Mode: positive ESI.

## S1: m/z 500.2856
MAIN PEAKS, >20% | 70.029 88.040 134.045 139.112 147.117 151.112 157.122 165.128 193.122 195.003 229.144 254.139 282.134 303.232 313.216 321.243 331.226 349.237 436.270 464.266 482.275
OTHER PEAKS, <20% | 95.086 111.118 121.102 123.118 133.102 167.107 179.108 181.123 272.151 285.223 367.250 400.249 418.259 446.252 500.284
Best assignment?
The ion is C25H42NO9+. RT 6.2 min.
Peak assignments: m/z 70.029 C3H4NO+; m/z 88.040 C3H6NO2+; m/z 95.086 C7H11+; m/z 111.118 C8H15+; m/z 121.102 C9H13+; m/z 123.118 C9H15+; m/z 133.102 C10H13+; m/z 134.045 C4H8NO4+; m/z 139.112 C9H15O+; m/z 147.117 C11H15+; m/z 151.112 C10H15O+; m/z 157.122 C9H17O2+; m/z 165.128 C11H17O+; m/z 167.107 C10H15O2+; m/z 179.108 C11H15O2+; m/z 181.123 C11H17O2+; m/z 193.122 C12H17O2+; m/z 229.144 C12H21O4+; m/z 254.139 C13H20NO4+; m/z 272.151 C13H22NO5+; m/z 282.134 C14H20NO5+; m/z 303.232 C20H31O2+ (loss of C5H11NO7); m/z 321.243 C20H33O3+ (loss of C5H9NO6); m/z 331.226 C21H31O3+ (loss of C4H11NO6); m/z 349.237 C21H33O4+ (loss of C4H9NO5); m/z 367.250 C24H33NO2+•; m/z 400.249 C24H34NO4+ (loss of CH8O5); m/z 418.259 C24H36NO5+ (loss of CH6O4); m/z 436.270 C24H38NO6+ (loss of CH2O2 + H2O); m/z 464.266 C25H38NO7+ (loss of 2 H2O); m/z 482.275 C25H40NO8+ (loss of H2O); m/z 500.284 C25H42NO9+ (precursor)

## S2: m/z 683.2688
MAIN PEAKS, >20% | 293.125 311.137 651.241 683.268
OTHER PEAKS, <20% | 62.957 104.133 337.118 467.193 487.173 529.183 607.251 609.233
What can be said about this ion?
C35H40N4NaO9+; most likely C35H40N4O9 as [M+Na]+. No structure assigned. Likely class: Tetrapyrroles and derivatives. This ion alone may not settle the call. RT 6.2 min.
Peak assignments: m/z 293.125 C13H17N4O4+; m/z 311.137 C16H20N2NaO3+; m/z 337.118 C19H17N2O4+; m/z 467.193 C24H27N4O6+; m/z 609.233 C32H34N4NaO7+ (loss of C3H6O2); m/z 651.241 C34H36N4NaO8+ (loss of CH4O); m/z 683.268 C35H40N4NaO9+ (precursor)

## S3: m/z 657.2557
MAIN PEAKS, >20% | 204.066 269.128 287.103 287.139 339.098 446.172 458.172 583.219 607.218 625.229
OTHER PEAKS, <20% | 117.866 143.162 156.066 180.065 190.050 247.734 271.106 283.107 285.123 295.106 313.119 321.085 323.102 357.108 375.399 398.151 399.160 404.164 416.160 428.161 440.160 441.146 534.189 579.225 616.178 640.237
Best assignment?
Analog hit: Ep-PxB-6 | C=CC1=C(C)C(=Cc2[nH]c(C3c4[nH]c(Cc5[nH]c(C=O)c(C)c5CCO)c(C)c4C(=O)C3C(=O)OC)c(CCC(=O)O)c2C)NC1=O | [M+H]+ | delta +13.9793 | +O -H2. That gives C35H36N4O9 ([M+H]+). The formula is firmer than the structure. RT 6.2 min.
Peak assignments: m/z 180.065 C9H10NO3+; m/z 190.050 C10H8NO3+; m/z 204.066 C11H10NO3+; m/z 283.107 C16H15N2O3+; m/z 285.123 C16H17N2O3+; m/z 287.103 C15H15N2O4+; m/z 287.139 C16H19N2O3+; m/z 313.119 C17H17N2O4+; m/z 339.098 C18H15N2O5+; m/z 398.151 C24H20N3O3+; m/z 416.160 C24H22N3O4+; m/z 428.161 C25H22N3O4+; m/z 440.160 C26H22N3O4+; m/z 446.172 C25H24N3O5+; m/z 458.172 C26H24N3O5+ (loss of C9H13NO4); m/z 583.219 C32H31N4O7+ (loss of C3H6O2); m/z 607.218 C34H31N4O7+ (loss of CH6O2); m/z 625.229 C34H33N4O8+ (loss of CH4O)

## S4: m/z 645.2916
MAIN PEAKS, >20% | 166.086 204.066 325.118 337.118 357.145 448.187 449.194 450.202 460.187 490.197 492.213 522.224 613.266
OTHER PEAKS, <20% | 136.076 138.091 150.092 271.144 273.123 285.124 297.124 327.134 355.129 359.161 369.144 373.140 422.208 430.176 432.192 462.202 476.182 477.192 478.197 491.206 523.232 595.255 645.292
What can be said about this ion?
C35H41N4O8+; most likely C35H40N4O8 as [M+H]+. No structure assigned. RT 6.3 min.
Peak assignments: m/z 136.076 C8H10NO+; m/z 138.091 C8H12NO+; m/z 150.092 C9H12NO+; m/z 166.086 C9H12NO2+; m/z 204.066 C11H10NO3+; m/z 271.144 C16H19N2O2+; m/z 273.123 C15H17N2O3+; m/z 285.124 C16H17N2O3+; m/z 297.124 C17H17N2O3+; m/z 325.118 C18H17N2O4+; m/z 327.134 C18H19N2O4+; m/z 337.118 C19H17N2O4+; m/z 355.129 C19H19N2O5+; m/z 357.145 C19H21N2O5+; m/z 359.161 C19H23N2O5+; m/z 369.144 C20H21N2O5+; m/z 373.140 C19H21N2O6+; m/z 422.208 C24H28N3O4+; m/z 430.176 C25H24N3O4+; m/z 432.192 C25H26N3O4+; m/z 448.187 C25H26N3O5+ (loss of C10H15NO3); m/z 449.194 C25H27N3O5+•; m/z 450.202 C25H28N3O5+ (loss of C10H13NO3); m/z 460.187 C26H26N3O5+ (loss of C9H15NO3); m/z 462.202 C26H28N3O5+ (loss of C9H13NO3); m/z 476.182 C26H26N3O6+ (loss of C9H15NO2); m/z 477.192 C28H29O7+ (loss of C7H12N4O); m/z 478.197 C26H28N3O6+ (loss of C9H13NO2); m/z 490.197 C27H28N3O6+ (loss of C8H13NO2); m/z 492.213 C27H30N3O6+ (loss of C8H11NO2); m/z 522.224 C28H32N3O7+ (loss of C7H9NO); m/z 523.232 C28H33N3O7+•; m/z 595.255 C34H35N4O6+ (loss of CH6O2); m/z 613.266 C34H37N4O7+ (loss of CH4O); m/z 645.292 C35H41N4O8+ (precursor)
Ranked candidates for C35H40N4O8 [M+H]+: 0.46 C=CC1=C(C)C(Cc2[nH]c(C3c4[nH]c(Cc5[nH]c(C=O)c(C)c5CCO)c(C)c4C(=O)C3C(=O)OC)c(CCC(=O)O)c2C)NC1=O; 0.54 none of these

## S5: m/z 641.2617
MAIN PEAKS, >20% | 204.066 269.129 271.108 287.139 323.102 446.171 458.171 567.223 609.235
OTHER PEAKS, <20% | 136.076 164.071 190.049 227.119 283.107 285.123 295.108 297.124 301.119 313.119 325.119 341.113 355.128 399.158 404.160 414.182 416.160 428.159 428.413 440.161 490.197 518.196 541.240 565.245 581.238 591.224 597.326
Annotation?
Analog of Ep-PxB-6 (C=CC1=C(C)C(=Cc2[nH]c(C3c4[nH]c(Cc5[nH]c(C=O)c(C)c5CCO)c(C)c4C(=O)C3C(=O)OC)c(CCC(=O)O)c2C)NC1=O); mass difference -2.0157, -H2. Likely C35H36N4O8, observed as [M+H]+. Reads as two fewer hydrogens (one more ring or double bond). The link is tentative. RT 6.3 min.
Peak assignments: m/z 136.076 C8H10NO+; m/z 164.071 C9H10NO2+; m/z 204.066 C11H10NO3+; m/z 269.129 C16H17N2O2+; m/z 271.108 C15H15N2O3+; m/z 283.107 C16H15N2O3+; m/z 285.123 C16H17N2O3+; m/z 287.139 C16H19N2O3+; m/z 295.108 C17H15N2O3+; m/z 297.124 C17H17N2O3+; m/z 323.102 C18H15N2O4+; m/z 325.119 C18H17N2O4+; m/z 399.158 C24H21N3O3+•; m/z 404.160 C23H22N3O4+; m/z 414.182 C25H24N3O3+; m/z 416.160 C24H22N3O4+; m/z 440.161 C26H22N3O4+; m/z 446.171 C25H24N3O5+ (loss of C10H13NO3); m/z 458.171 C26H24N3O5+ (loss of C9H13NO3); m/z 490.197 C27H28N3O6+ (loss of C8H9NO2); m/z 565.245 C33H33N4O5+ (loss of C2H4O3); m/z 591.224 C34H31N4O6+ (loss of CH6O2); m/z 609.235 C34H33N4O7+ (loss of CH4O)

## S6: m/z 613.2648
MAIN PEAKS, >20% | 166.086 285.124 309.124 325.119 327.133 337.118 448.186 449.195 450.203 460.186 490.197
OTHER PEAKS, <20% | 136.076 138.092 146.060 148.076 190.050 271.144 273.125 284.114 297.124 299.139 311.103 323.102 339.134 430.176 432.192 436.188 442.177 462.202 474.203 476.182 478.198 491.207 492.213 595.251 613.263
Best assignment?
C34H37N4O7+; most likely C34H36N4O7 as [M+H]+. No structure assigned. Likely class: Tetrapyrroles and derivatives. RT 6.3 min.
Peak assignments: m/z 136.076 C8H10NO+; m/z 138.092 C8H12NO+; m/z 146.060 C9H8NO+; m/z 148.076 C9H10NO+; m/z 166.086 C9H12NO2+; m/z 190.050 C10H8NO3+; m/z 271.144 C16H19N2O2+; m/z 273.125 C15H17N2O3+; m/z 284.114 C13H18NO6+; m/z 285.124 C16H17N2O3+; m/z 297.124 C17H17N2O3+; m/z 299.139 C17H19N2O3+; m/z 309.124 C18H17N2O3+; m/z 311.103 C17H15N2O4+; m/z 325.119 C18H17N2O4+; m/z 327.133 C18H19N2O4+; m/z 337.118 C19H17N2O4+; m/z 339.134 C19H19N2O4+; m/z 430.176 C25H24N3O4+ (loss of C9H13NO3); m/z 432.192 C25H26N3O4+ (loss of C9H11NO3); m/z 436.188 C24H26N3O5+ (loss of C10H11NO2); m/z 442.177 C26H24N3O4+ (loss of C8H13NO3); m/z 448.186 C25H26N3O5+ (loss of C9H11NO2); m/z 449.195 C25H27N3O5+•; m/z 450.203 C25H28N3O5+ (loss of C9H9NO2); m/z 460.186 C26H26N3O5+ (loss of C8H11NO2); m/z 462.202 C26H28N3O5+ (loss of C8H9NO2); m/z 474.203 C27H28N3O5+ (loss of C7H9NO2); m/z 476.182 C26H26N3O6+ (loss of C8H11NO); m/z 478.198 C26H28N3O6+ (loss of C8H9NO); m/z 490.197 C27H28N3O6+ (loss of C7H9NO); m/z 492.213 C27H30N3O6+ (loss of C7H7NO); m/z 613.263 C34H37N4O7+ (precursor)

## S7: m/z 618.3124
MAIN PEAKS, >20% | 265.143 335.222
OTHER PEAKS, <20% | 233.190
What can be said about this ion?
C29H48NO13+; most likely C29H44O13 as [M+NH4]+. No structure assigned. RT 6.4 min.
Peak assignments: m/z 233.190 C16H25O+; m/z 265.143 C15H21O4+; m/z 335.222 C20H31O4+

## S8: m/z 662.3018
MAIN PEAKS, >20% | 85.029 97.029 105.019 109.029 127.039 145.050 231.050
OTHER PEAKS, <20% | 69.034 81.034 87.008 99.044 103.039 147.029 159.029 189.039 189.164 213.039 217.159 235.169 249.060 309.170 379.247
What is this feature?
C30H48NO15+; most likely C30H44O15 as [M+NH4]+. No structure assigned. Likely class: Prenol lipids. RT 6.5 min.
Peak assignments: m/z 69.034 C4H5O+; m/z 81.034 C5H5O+; m/z 85.029 C4H5O2+; m/z 87.008 C3H3O3+; m/z 97.029 C5H5O2+; m/z 99.044 C5H7O2+; m/z 103.039 C4H7O3+; m/z 105.019 C3H5O4+; m/z 109.029 C6H5O2+; m/z 127.039 C6H7O3+; m/z 145.050 C6H9O4+; m/z 147.029 C5H7O5+; m/z 159.029 C6H7O5+; m/z 189.039 C7H9O6+; m/z 189.164 C14H21+; m/z 213.039 C9H9O6+; m/z 217.159 C15H21O+; m/z 231.050 C9H11O7+; m/z 235.169 C15H23O2+; m/z 309.170 C17H25O5+

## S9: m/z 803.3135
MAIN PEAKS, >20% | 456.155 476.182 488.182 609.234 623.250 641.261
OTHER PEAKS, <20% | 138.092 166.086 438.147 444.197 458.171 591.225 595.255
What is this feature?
C41H47N4O13+; most likely C41H46N4O13 as [M+H]+. No structure assigned. Likely class: Tetrapyrroles and derivatives. RT 6.5 min.
Peak assignments: m/z 138.092 C8H12NO+; m/z 166.086 C9H12NO2+; m/z 456.155 C26H22N3O5+; m/z 458.171 C26H24N3O5+; m/z 476.182 C26H26N3O6+; m/z 488.182 C27H26N3O6+

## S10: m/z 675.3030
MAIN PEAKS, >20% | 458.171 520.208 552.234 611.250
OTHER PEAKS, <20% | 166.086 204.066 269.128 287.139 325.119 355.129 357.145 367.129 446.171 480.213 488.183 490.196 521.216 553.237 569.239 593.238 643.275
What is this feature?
C36H43N4O9+; most likely C36H42N4O9 as [M+H]+. No structure assigned. Likely class: Tetrapyrroles and derivatives. RT 6.5 min.
Peak assignments: m/z 166.086 C9H12NO2+; m/z 204.066 C11H10NO3+; m/z 287.139 C16H19N2O3+; m/z 325.119 C18H17N2O4+; m/z 355.129 C19H19N2O5+; m/z 357.145 C19H21N2O5+; m/z 367.129 C20H19N2O5+; m/z 446.171 C25H24N3O5+; m/z 458.171 C26H24N3O5+; m/z 480.213 C26H30N3O6+ (loss of C10H13NO3); m/z 488.183 C27H26N3O6+ (loss of C9H17NO3); m/z 520.208 C28H30N3O7+ (loss of C8H13NO2); m/z 521.216 C28H31N3O7+•; m/z 552.234 C29H34N3O8+ (loss of C7H9NO); m/z 569.239 C32H33N4O6+ (loss of C4H10O3); m/z 611.250 C34H35N4O7+ (loss of C2H8O2); m/z 643.275 C35H39N4O8+ (loss of CH4O)

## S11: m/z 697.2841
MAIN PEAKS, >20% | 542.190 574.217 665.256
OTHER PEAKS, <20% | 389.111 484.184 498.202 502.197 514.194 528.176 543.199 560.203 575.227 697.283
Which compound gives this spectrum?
C36H42N4NaO9+; most likely C36H42N4O9 as [M+Na]+. No structure assigned. RT 6.5 min.
Peak assignments: m/z 484.184 C26H27N3NaO5+; m/z 514.194 C27H29N3NaO6+ (loss of C9H13NO3); m/z 542.190 C28H29N3NaO7+ (loss of C8H13NO2); m/z 543.199 C30H32NaO8+ (loss of C6H10N4O); m/z 574.217 C29H33N3NaO8+ (loss of C7H9NO); m/z 697.283 C36H42N4NaO9+ (precursor)

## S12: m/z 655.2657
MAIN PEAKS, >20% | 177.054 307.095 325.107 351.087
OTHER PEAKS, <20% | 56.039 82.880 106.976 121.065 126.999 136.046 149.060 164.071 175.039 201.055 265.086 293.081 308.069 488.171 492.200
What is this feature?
C37H39N2O9+; most likely C37H38N2O9 as [M+H]+. No structure assigned. Likely class: 2-arylbenzofuran flavonoids. RT 6.6 min.
Peak assignments: m/z 121.065 C8H9O+; m/z 149.060 C9H9O2+; m/z 164.071 C9H10NO2+; m/z 175.039 C10H7O3+; m/z 177.054 C10H9O3+; m/z 201.055 C12H9O3+; m/z 265.086 C17H13O3+; m/z 293.081 C18H13O4+; m/z 325.107 C19H17O5+; m/z 351.087 C20H15O6+; m/z 488.171 C28H26NO7+ (loss of C9H13NO2)

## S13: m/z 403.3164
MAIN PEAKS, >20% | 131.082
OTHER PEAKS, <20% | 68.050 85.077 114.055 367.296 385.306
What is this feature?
C21H43N2O5+; most likely C21H42N2O5 as [M+H]+. No structure assigned. Likely class: Carboxylic acids and derivatives. RT 6.9 min.
Peak assignments: m/z 68.050 C4H6N+; m/z 85.077 C4H9N2+; m/z 114.055 C5H8NO2+; m/z 131.082 C5H11N2O2+; m/z 367.296 C21H39N2O3+ (loss of 2 H2O); m/z 385.306 C21H41N2O4+ (loss of H2O)

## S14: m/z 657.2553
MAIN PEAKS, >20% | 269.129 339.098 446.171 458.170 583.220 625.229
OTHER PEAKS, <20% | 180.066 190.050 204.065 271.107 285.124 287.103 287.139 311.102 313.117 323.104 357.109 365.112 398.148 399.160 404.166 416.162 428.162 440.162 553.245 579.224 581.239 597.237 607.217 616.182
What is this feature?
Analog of Ep-PxB-6 (C=CC1=C(C)C(=Cc2[nH]c(C3c4[nH]c(Cc5[nH]c(C=O)c(C)c5CCO)c(C)c4C(=O)C3C(=O)OC)c(CCC(=O)O)c2C)NC1=O); mass difference +13.9793, +O -H2. Formula C35H36N4O9, [M+H]+. Most simply CH2 oxidized to a carbonyl, position undetermined. Treat the relationship as a lead only. RT 7.0 min.
Peak assignments: m/z 180.066 C9H10NO3+; m/z 190.050 C10H8NO3+; m/z 204.065 C11H10NO3+; m/z 269.129 C16H17N2O2+; m/z 271.107 C15H15N2O3+; m/z 285.124 C16H17N2O3+; m/z 287.103 C15H15N2O4+; m/z 287.139 C16H19N2O3+; m/z 311.102 C17H15N2O4+; m/z 323.104 C18H15N2O4+; m/z 339.098 C18H15N2O5+; m/z 416.162 C24H22N3O4+; m/z 428.162 C25H22N3O4+; m/z 440.162 C26H22N3O4+; m/z 446.171 C25H24N3O5+; m/z 458.170 C26H24N3O5+ (loss of C9H13NO4); m/z 581.239 C33H33N4O6+ (loss of C2H4O3); m/z 583.220 C32H31N4O7+ (loss of C3H6O2); m/z 625.229 C34H33N4O8+ (loss of CH4O)

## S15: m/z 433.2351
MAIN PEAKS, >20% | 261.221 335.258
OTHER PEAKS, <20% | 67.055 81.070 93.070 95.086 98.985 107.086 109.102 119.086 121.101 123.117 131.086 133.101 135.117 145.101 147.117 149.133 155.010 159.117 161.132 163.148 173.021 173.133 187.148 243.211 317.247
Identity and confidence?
C21H38O7P+; most likely C21H37O7P as [M+H]+. No structure assigned. Likely class: Glycerophospholipids. RT 7.3 min.
Peak assignments: m/z 67.055 C5H7+; m/z 81.070 C6H9+; m/z 93.070 C7H9+; m/z 95.086 C7H11+; m/z 98.985 H4O4P+; m/z 107.086 C8H11+; m/z 109.102 C8H13+; m/z 119.086 C9H11+; m/z 121.101 C9H13+; m/z 123.117 C9H15+; m/z 131.086 C10H11+; m/z 133.101 C10H13+; m/z 135.117 C10H15+; m/z 145.101 C11H13+; m/z 147.117 C11H15+; m/z 149.133 C11H17+; m/z 155.010 C3H8O5P+; m/z 159.117 C12H15+; m/z 161.132 C12H17+; m/z 163.148 C12H19+; m/z 173.021 C3H10O6P+; m/z 173.133 C13H17+; m/z 187.148 C14H19+; m/z 243.211 C18H27+ (loss of C3H11O7P); m/z 261.221 C18H29O+ (loss of C3H9O6P); m/z 335.258 C21H35O3+ (loss of H3PO4)

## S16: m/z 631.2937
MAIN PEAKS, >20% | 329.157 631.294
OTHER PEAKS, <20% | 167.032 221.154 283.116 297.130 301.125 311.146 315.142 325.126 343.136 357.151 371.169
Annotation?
C28H48NaO14+; most likely C28H48O14 as [M+Na]+. No structure assigned. RT 7.3 min.
Peak assignments: m/z 167.032 C6H8NaO4+; m/z 221.154 C14H21O2+; m/z 283.116 C12H20NaO6+; m/z 297.130 C13H22NaO6+; m/z 311.146 C14H24NaO6+; m/z 315.142 C13H24NaO7+; m/z 325.126 C14H22NaO7+; m/z 329.157 C14H26NaO7+; m/z 343.136 C14H24NaO8+; m/z 357.151 C15H26NaO8+; m/z 371.169 C16H28NaO8+; m/z 631.294 C28H48NaO14+ (precursor)

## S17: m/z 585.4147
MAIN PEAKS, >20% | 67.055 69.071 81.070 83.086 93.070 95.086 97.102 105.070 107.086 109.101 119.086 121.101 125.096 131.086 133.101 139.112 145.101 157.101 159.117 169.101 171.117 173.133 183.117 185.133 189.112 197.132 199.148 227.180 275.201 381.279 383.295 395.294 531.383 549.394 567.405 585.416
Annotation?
The ion is C36H57O6+. RT 7.3 min.
Peak assignments: m/z 67.055 C5H7+; m/z 69.071 C5H9+; m/z 81.070 C6H9+; m/z 83.086 C6H11+; m/z 93.070 C7H9+; m/z 95.086 C7H11+; m/z 97.102 C7H13+; m/z 105.070 C8H9+; m/z 107.086 C8H11+; m/z 109.101 C8H13+; m/z 119.086 C9H11+; m/z 121.101 C9H13+; m/z 125.096 C8H13O+; m/z 131.086 C10H11+; m/z 133.101 C10H13+; m/z 139.112 C9H15O+; m/z 145.101 C11H13+; m/z 157.101 C12H13+; m/z 159.117 C12H15+; m/z 169.101 C13H13+; m/z 171.117 C13H15+; m/z 173.133 C13H17+; m/z 183.117 C14H15+; m/z 185.133 C14H17+; m/z 189.112 C9H17O4+; m/z 197.132 C15H17+; m/z 199.148 C15H19+; m/z 227.180 C17H23+; m/z 275.201 C18H27O2+; m/z 381.279 C26H37O2+; m/z 383.295 C26H39O2+; m/z 395.294 C27H39O2+ (loss of C9H18O4); m/z 531.383 C36H51O3+ (loss of 3 H2O); m/z 549.394 C36H53O4+ (loss of 2 H2O); m/z 567.405 C36H55O5+ (loss of H2O); m/z 585.416 C36H57O6+ (precursor)

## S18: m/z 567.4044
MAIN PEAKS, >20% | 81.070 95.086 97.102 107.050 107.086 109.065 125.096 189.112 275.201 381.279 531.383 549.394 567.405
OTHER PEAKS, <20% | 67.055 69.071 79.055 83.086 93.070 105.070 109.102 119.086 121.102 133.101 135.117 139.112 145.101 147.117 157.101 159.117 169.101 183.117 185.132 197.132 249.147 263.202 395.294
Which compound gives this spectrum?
The ion is C36H55O5+. Possibly an in-source product of S17. RT 7.3 min.
Peak assignments: m/z 67.055 C5H7+; m/z 69.071 C5H9+; m/z 79.055 C6H7+; m/z 81.070 C6H9+; m/z 83.086 C6H11+; m/z 93.070 C7H9+; m/z 95.086 C7H11+; m/z 97.102 C7H13+; m/z 105.070 C8H9+; m/z 107.050 C7H7O+; m/z 107.086 C8H11+; m/z 109.065 C7H9O+; m/z 109.102 C8H13+; m/z 119.086 C9H11+; m/z 121.102 C9H13+; m/z 125.096 C8H13O+; m/z 133.101 C10H13+; m/z 135.117 C10H15+; m/z 139.112 C9H15O+; m/z 145.101 C11H13+; m/z 147.117 C11H15+; m/z 157.101 C12H13+; m/z 159.117 C12H15+; m/z 169.101 C13H13+; m/z 183.117 C14H15+; m/z 185.132 C14H17+; m/z 189.112 C9H17O4+; m/z 197.132 C15H17+; m/z 263.202 C17H27O2+; m/z 275.201 C18H27O2+; m/z 381.279 C26H37O2+ (loss of C10H18O3); m/z 395.294 C27H39O2+ (loss of C9H16O3); m/z 531.383 C36H51O3+ (loss of 2 H2O); m/z 549.394 C36H53O4+ (loss of H2O); m/z 567.405 C36H55O5+ (precursor)

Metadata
Source given for the study: Viridiplantae
Instrument: Orbitrap Fusion
Setting: botanical garden, adult live plants
Title: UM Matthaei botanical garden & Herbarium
Keywords: Plant peptides
MassIVE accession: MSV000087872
